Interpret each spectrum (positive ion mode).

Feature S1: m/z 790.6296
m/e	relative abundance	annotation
184.0732	1.00	C5H15NO4P+
86.0960	0.03
591.5734	0.02
124.9999	0.02
185.0770	0.02
790.6369	0.01	C44H89NO8P+ precursor
Fragments are those of a phosphatidylcholine. Mass fits PC 36:0, C44H88NO8P, as [M+H]+. Retention time: 1009 s. Energy setting: 30.

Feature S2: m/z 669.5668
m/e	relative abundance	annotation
111.0438	1.00	C6H7O2+
129.0543	0.44	C6H9O3+
95.0855	0.28	C7H11+
250.2530	0.27
81.0334	0.20	C5H5O+
239.2370	0.13	C16H31O+
85.1013	0.13	C6H13+
413.3265	0.12	C24H45O5+
109.1010	0.09	C8H13+
83.0496	0.09	C5H7O+
C40H77O7+; most likely C40H76O7 as [M+H]+. No structure assigned. Retention time: 1036 s. Energy setting: 30.

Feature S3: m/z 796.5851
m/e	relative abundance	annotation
613.5709	1.00
655.5651	1.00	C43H75O4+
737.5586	0.80
369.3381	0.68	C26H43N+•
612.5648	0.58
146.9817	0.23
736.5566	0.21
86.0967	0.16	C5H12N+
203.1806	0.13
295.2980	0.13
C45H83NO8P+; most likely C45H82NO8P as [M+H]+. No structure assigned. Retention time: 962 s. Energy setting: 30.

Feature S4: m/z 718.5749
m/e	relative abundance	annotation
577.5550	1.00	C38H73O3+
85.1011	0.39	C6H13+
578.5606	0.11
308.2946	0.08	C20H38NO+
718.5643	0.07
99.1170	0.07	C7H15+
113.1326	0.05	C8H17+
97.1012	0.05	C7H13+
83.0856	0.04
109.1013	0.03
Ion formula C40H81NO7P+; adduct and structure open. Retention time: 963 s. Energy setting: 30.

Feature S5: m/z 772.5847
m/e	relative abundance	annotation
631.5656	1.00	C41H75O4+
632.5693	0.11
95.0853	0.09	C7H11+
109.1009	0.07	C8H13+
83.0854	0.06	C6H11+
81.0698	0.06	C6H9+
97.1010	0.06	C7H13+
279.2681	0.05	C19H35O+
353.3048	0.05	C22H41O3+
322.3105	0.05	C21H40NO+
[M+H]+ of PE 38:2, C43H82NO8P (rule-based lipid annotation). Retention time: 981 s. Energy setting: 30.

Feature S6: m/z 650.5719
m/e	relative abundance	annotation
353.3062	1.00	C25H39N+•
337.2734	0.75	C21H37O3+
615.5352	0.34	C40H71O4+ (H2O + NH3 lost)
109.1011	0.16	C8H13+
95.0857	0.15	C7H11+
81.0698	0.14	C6H9+
121.1007	0.12	C9H13+
111.1160	0.12	C8H15+
148.9563	0.10
164.9188	0.09
Ion formula C40H76NO5+; adduct and structure open. Retention time: 1017 s. Energy setting: 30.

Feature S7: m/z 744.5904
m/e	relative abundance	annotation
603.5710	1.00	C40H75O3+
97.1011	0.44	C7H13+
83.0855	0.35	C6H11+
111.1167	0.28	C8H15+
95.0855	0.12	C7H11+
85.1014	0.11	C6H13+
604.5735	0.11
81.0700	0.09	C6H9+
125.1327	0.09	C9H17+
265.2514	0.08	C18H33O+
Ion formula C42H83NO7P+; adduct and structure open. Retention time: 962 s. Energy setting: 30.

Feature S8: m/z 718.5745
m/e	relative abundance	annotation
327.2891	1.00	C20H39O3+
392.2897	0.15
328.2943	0.07
577.5578	0.06
294.3156	0.06	C20H40N+
95.0855	0.06	C7H11+
123.1168	0.06	C9H15+
81.0700	0.05	C6H9+
109.1009	0.04	C8H13+
271.2638	0.04
Ion formula C40H81NO7P+; adduct and structure open. Retention time: 1017 s. Energy setting: 30.

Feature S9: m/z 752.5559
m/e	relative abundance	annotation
709.5142	1.00	C39H75NaO7P+ (C2H5N lost)
164.0082	0.90	C2H8NNaO4P+
120.9659	0.61
88.1119	0.54	C5H14N+
752.5562	0.37	C41H80NNaO7P+ precursor
307.2994	0.30	C21H39O+
441.2375	0.25	C21H39NaO6P+
589.5551	0.22	C39H73O3+
611.5374	0.19	C39H72NaO3+
95.0854	0.13	C7H11+
Ion formula C41H80NNaO7P+; adduct and structure open. This ion alone may not settle the call. Retention time: 1001 s. Energy setting: 30.

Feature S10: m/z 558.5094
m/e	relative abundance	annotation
113.0595	1.00	C6H9O2+
173.0805	0.38	C8H13O4+
83.0492	0.17	C5H7O+
85.0649	0.16	C5H9O+
159.0940	0.06
71.8836	0.06
C33H68NO5+; most likely C33H64O5 as [M+NH4]+. No structure assigned. Retention time: 992 s. Energy setting: 30.

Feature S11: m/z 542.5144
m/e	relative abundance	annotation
97.1010	1.00	C7H13+
111.1168	0.65	C8H15+
83.0854	0.46	C6H11+
71.0856	0.39	C5H11+
125.1327	0.30	C9H17+
88.1119	0.26
69.0698	0.24	C5H9+
85.1011	0.17	C6H13+
59.0602	0.15
139.1484	0.12	C10H19+
Ion formula C33H68NO4+; adduct and structure open. Retention time: 997 s. Energy setting: 30.

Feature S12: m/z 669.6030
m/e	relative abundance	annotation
113.0594	1.00	C6H9O2+
173.0807	0.40	C8H13O4+
83.0490	0.22	C5H7O+
85.0647	0.13	C5H9O+
95.0491	0.13	C6H7O+
97.1012	0.07	C7H13+
83.0854	0.04
111.1165	0.03
125.1326	0.03
652.4901	0.03
C41H81O6+; most likely C41H80O6 as [M+H]+. No structure assigned. Retention time: 966 s. Energy setting: 30.

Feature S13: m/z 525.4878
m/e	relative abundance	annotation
97.1010	1.00	C7H13+
111.1165	0.70	C8H15+
83.0852	0.62	C6H11+
71.0854	0.52	C5H11+
57.0699	0.37	C4H9+
69.0698	0.35	C5H9+
85.1009	0.29	C6H13+
125.1325	0.28	C9H17+
89.0597	0.17
133.0861	0.15
Ion formula C33H65O4+; adduct and structure open. This ion alone may not settle the call. Retention time: 997 s. Energy setting: 30.

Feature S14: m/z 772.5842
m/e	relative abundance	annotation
184.0732	1.00	C5H15NO4P+
631.5664	0.09	C41H75O4+
86.0964	0.03
125.0003	0.01
Ion formula C43H83NO8P+; adduct and structure open. Likely class: Glycerophospholipids. Retention time: 959 s. Energy setting: 30.

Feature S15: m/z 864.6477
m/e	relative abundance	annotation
184.0731	1.00	C5H15NO4P+
864.6517	0.08	C50H91NO8P+ precursor
648.6055	0.07
741.8020	0.06
129.8351	0.05
219.7625	0.05
798.0541	0.05
Level 3: PC 42:5 | C50H90NO8P | [M+H]+. Retention time: 971 s. Energy setting: 30.

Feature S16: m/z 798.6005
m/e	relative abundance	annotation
657.5815	1.00	C43H77O4+
658.5872	0.09
109.1013	0.08	C8H13+
184.0732	0.08	C5H15NO4P+
332.2964	0.06
95.0856	0.06	C7H11+
657.4426	0.06
93.0699	0.06	C7H9+
615.5889	0.06
85.1013	0.05	C6H13+
Ion formula C45H85NO8P+; adduct and structure open. Retention time: 995 s. Energy setting: 30.

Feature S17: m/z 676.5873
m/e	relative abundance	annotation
363.2897	1.00	C23H39O3+
353.3051	0.95	C22H41O3+
289.2537	0.25
95.0856	0.25	C7H11+
109.1016	0.20	C8H13+
81.0702	0.17	C6H9+
83.0856	0.15	C6H11+
121.1008	0.14	C9H13+
97.1011	0.14	C7H13+
93.0702	0.12	C7H9+
C42H78NO5+; most likely C42H74O5 as [M+NH4]+. No structure assigned. Retention time: 1035 s. Energy setting: 30.

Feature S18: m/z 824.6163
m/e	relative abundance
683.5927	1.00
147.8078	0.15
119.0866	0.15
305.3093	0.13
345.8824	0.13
PE 42:4, C47H86NO8P, [M+H]+; phosphatidylethanolamine by its class-specific fragments. Only the total of carbons and double bonds is known. Retention time: 1021 s. Energy setting: 30.

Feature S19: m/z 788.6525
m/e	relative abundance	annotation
184.0732	1.00	C5H15NO4P+
184.0520	0.04
86.0962	0.02
274.8643	0.02
386.7839	0.02
185.0756	0.02
114.9482	0.02
475.0941	0.02
[M+H]+ of PC O-37:1, C45H90NO7P (rule-based lipid annotation). Retention time: 1036 s. Energy setting: 30.

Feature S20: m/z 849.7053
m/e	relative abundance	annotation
184.0732	1.00	C5H15NO4P+
124.9996	0.02
104.1067	0.01
817.5755	0.01
Ion formula C47H98N2O8P+; adduct and structure open. Retention time: 1018 s. Energy setting: 30.

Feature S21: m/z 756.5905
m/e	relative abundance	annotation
365.3050	1.00	C23H41O3+
392.2921	0.21	C20H43NO4P+
95.0856	0.10	C7H11+
81.0697	0.08	C6H9+
294.3149	0.07	C20H40N+
353.3069	0.07
366.3060	0.06
307.3005	0.06
109.1012	0.06	C8H13+
83.0854	0.06	C6H11+
C43H83NO7P+; most likely C43H82NO7P as [M+H]+. No structure assigned. Retention time: 1005 s. Energy setting: 30.

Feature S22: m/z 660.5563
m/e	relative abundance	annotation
341.3051	1.00	C21H41O3+
201.1633	0.21	C15H21+
359.2603	0.17	C26H33N+•
267.2101	0.16	C20H27+
131.0855	0.12	C10H11+
81.0700	0.11	C6H9+
285.2207	0.11	C20H29O+
95.0855	0.11	C7H11+
119.0851	0.10	C9H11+
109.1011	0.09	C8H13+
C41H74NO5+; most likely C41H70O5 as [M+NH4]+. No structure assigned. Retention time: 971 s. Energy setting: 30.

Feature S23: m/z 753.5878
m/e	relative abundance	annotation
612.5704	1.00
710.5457	0.38	C39H78NNaO6P+ (C2H5N lost)
164.0088	0.25	C2H8NNaO4P+
753.5961	0.24
184.0737	0.17
88.1122	0.15	C5H14N+
489.1720	0.13
711.5491	0.12
568.1614	0.11
Ion formula C41H83N2NaO6P+; adduct and structure open. Retention time: 976 s. Energy setting: 30.

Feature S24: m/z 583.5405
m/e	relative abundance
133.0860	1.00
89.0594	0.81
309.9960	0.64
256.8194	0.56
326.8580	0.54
Ion formula C35H71N2O4+; adduct and structure open. This ion alone may not settle the call. Retention time: 997 s. Energy setting: 30.

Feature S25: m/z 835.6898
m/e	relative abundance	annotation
184.0733	1.00	C5H15NO4P+
124.9995	0.02
104.1071	0.02
185.0758	0.01
Ion formula C46H96N2O8P+; adduct and structure open. Retention time: 976 s. Energy setting: 30.

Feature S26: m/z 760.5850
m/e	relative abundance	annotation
619.5657	1.00	C40H75O4+
620.5693	0.11
95.0853	0.09	C7H11+
109.1009	0.06	C8H13+
97.1010	0.06	C7H13+
81.0698	0.05	C6H9+
83.0854	0.05	C6H11+
123.1166	0.04
111.1168	0.03
267.2683	0.03
Level 3: PE 37:1 | C42H82NO8P | [M+H]+. Retention time: 1004 s. Energy setting: 30.

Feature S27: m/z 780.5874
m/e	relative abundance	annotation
737.5446	1.00	C41H79NaO7P+ (C2H5N lost)
164.0081	0.68	C2H8NNaO4P+
617.5881	0.63
780.5909	0.49	C43H84NNaO7P+ precursor
118.1227	0.46	C6H16NO+
120.9658	0.31
639.5693	0.25	C41H76NaO3+
85.1013	0.14	C6H13+
145.9980	0.14	C2H6NNaO3P+
738.5678	0.08
Ion formula C43H84NNaO7P+; adduct and structure open. This ion alone may not settle the call. Retention time: 1020 s. Energy setting: 30.

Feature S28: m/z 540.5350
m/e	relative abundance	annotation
540.5346	1.00	C34H70NO3+ precursor
256.2629	0.33	C16H34NO+
311.2947	0.27	C20H39O2+
284.2948	0.15	C18H38NO+
283.2640	0.13
133.0859	0.09
89.0594	0.08
60.0595	0.04
88.1115	0.02	C5H14N+
71.0785	0.02
Ion formula C34H70NO3+; adduct and structure open. Retention time: 1004 s. Energy setting: 30.

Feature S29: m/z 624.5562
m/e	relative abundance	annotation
339.2892	1.00	C21H39O3+
325.2736	0.90	C20H37O3+
589.5143	0.41
268.2643	0.14
95.0854	0.11	C7H11+
97.1008	0.11	C7H13+
83.0855	0.10	C6H11+
81.0696	0.09	C6H9+
251.2359	0.08	C17H31O+
121.1014	0.08	C9H13+
C38H74NO5+; most likely C38H70O5 as [M+NH4]+. No structure assigned. Retention time: 998 s. Energy setting: 30.

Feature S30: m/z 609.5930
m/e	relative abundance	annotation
282.2787	1.00	C18H36NO+
310.3100	0.64	C20H40NO+
343.3323	0.63	C20H43N2O2+
371.3619	0.46	C22H47N2O2+
353.3521	0.43	C22H45N2O+
591.5861	0.29
325.3217	0.27	C20H41N2O+
88.0754	0.27	C4H10NO+
499.8102	0.19
163.0529	0.18
C38H77N2O3+; most likely C38H76N2O3 as [M+H]+. No structure assigned. Retention time: 967 s. Energy setting: 30.

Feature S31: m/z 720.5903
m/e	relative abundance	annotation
579.5715	1.00	C38H75O3+
85.1012	0.43	C6H13+
296.2953	0.10	C19H38NO+
580.5746	0.09
99.1166	0.08	C7H15+
570.7806	0.05
115.9770	0.04
650.7073	0.04
Ion formula C40H83NO7P+; adduct and structure open. Retention time: 1029 s. Energy setting: 30.

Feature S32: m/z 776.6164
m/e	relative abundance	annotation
184.0734	1.00	C5H15NO4P+
185.0765	0.06
186.0776	0.03
86.0963	0.03
733.5127	0.02
164.0080	0.02
776.6116	0.02	C43H87NO8P+ precursor
124.9997	0.02
120.9659	0.01
146.9815	0.01
phosphatidylcholine; PC 35:0; C43H86NO8P; [M+H]+. Retention time: 954 s. Energy setting: 30.

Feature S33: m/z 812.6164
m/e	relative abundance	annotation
671.5969	1.00	C44H79O4+
88.1119	0.63	C5H14N+
95.0854	0.10	C7H11+
672.5924	0.09	C43H78NO4+
109.1015	0.08	C8H13+
93.0698	0.07	C7H9+
184.0734	0.06	C5H15NO4P+
515.4022	0.05
244.0390	0.05
282.9102	0.05
Ion formula C46H87NO8P+; adduct and structure open. Retention time: 1032 s. Energy setting: 30.

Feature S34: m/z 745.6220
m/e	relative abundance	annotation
586.5928	1.00	C40H76NO+
604.6025	0.79	C40H78NO2+
250.2527	0.61	C17H32N+
378.3746	0.19
339.2921	0.15
340.2921	0.14
587.5995	0.12
605.6052	0.11
95.0857	0.08	C7H11+
83.0857	0.08	C6H11+
C42H86N2O6P+; most likely C42H85N2O6P as [M+H]+. No structure assigned. Retention time: 1015 s. Energy setting: 30.

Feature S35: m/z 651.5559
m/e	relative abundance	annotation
111.0438	1.00	C6H7O2+
95.0853	0.18	C7H11+
109.1011	0.11	C8H13+
71.0854	0.10	C5H11+
81.0698	0.10	C6H9+
85.1010	0.09	C6H13+
83.0490	0.09	C5H7O+
651.5618	0.08	C40H75O6+ precursor
97.1011	0.08	C7H13+
81.0334	0.08	C5H5O+
Ion formula C40H75O6+; adduct and structure open. Retention time: 1034 s. Energy setting: 30.

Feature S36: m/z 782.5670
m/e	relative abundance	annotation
250.2526	1.00	C17H32N+
602.5874	0.22	C40H76NO2+
238.2526	0.18	C16H32N+
164.0082	0.10	C2H8NNaO4P+
604.6005	0.09
268.2639	0.07	C17H34NO+
641.5526	0.04
590.5826	0.04	C37H77NNaO2+
619.5656	0.04	C40H75O4+
620.5931	0.04
Lipid PE 37:1 (C42H82NO8P, [M+Na]+); chains and positions are not fixed. This ion alone may not settle the call. Retention time: 1006 s. Energy setting: 30.

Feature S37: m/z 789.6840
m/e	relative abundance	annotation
184.0732	1.00	C5H15NO4P+
185.0777	0.04
223.0666	0.02
124.9997	0.02
358.0305	0.02
Fragments are those of a sphingomyelin. Mass fits SM 40:0;O2, C45H93N2O6P, as [M+H]+. Retention time: 1032 s. Energy setting: 30.

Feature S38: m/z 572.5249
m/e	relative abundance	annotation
113.0595	1.00	C6H9O2+
173.0805	0.41	C8H13O4+
83.0492	0.19	C5H7O+
85.0647	0.12	C5H9O+
88.1117	0.05
95.0490	0.05	C6H7O+
298.7999	0.04
97.9757	0.04
Ion formula probably C34H70NO5+. Retention time: 1020 s. Energy setting: 30.

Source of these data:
Organism or sample type: Caenorhabditis elegans
Mass spectrometer: Thermo Orbitrap ID-X Tribrid
Study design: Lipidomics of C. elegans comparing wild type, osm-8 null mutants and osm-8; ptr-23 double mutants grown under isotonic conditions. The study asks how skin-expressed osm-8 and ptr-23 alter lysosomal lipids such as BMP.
This injection: time: day 1 adult; medium: NGM plates with OP50, 51 mM NaCl; genotype: osm-8(dr170) mutant; method: positive mode lipidomics, C18; material: whole worms (day 1 adults)
Study: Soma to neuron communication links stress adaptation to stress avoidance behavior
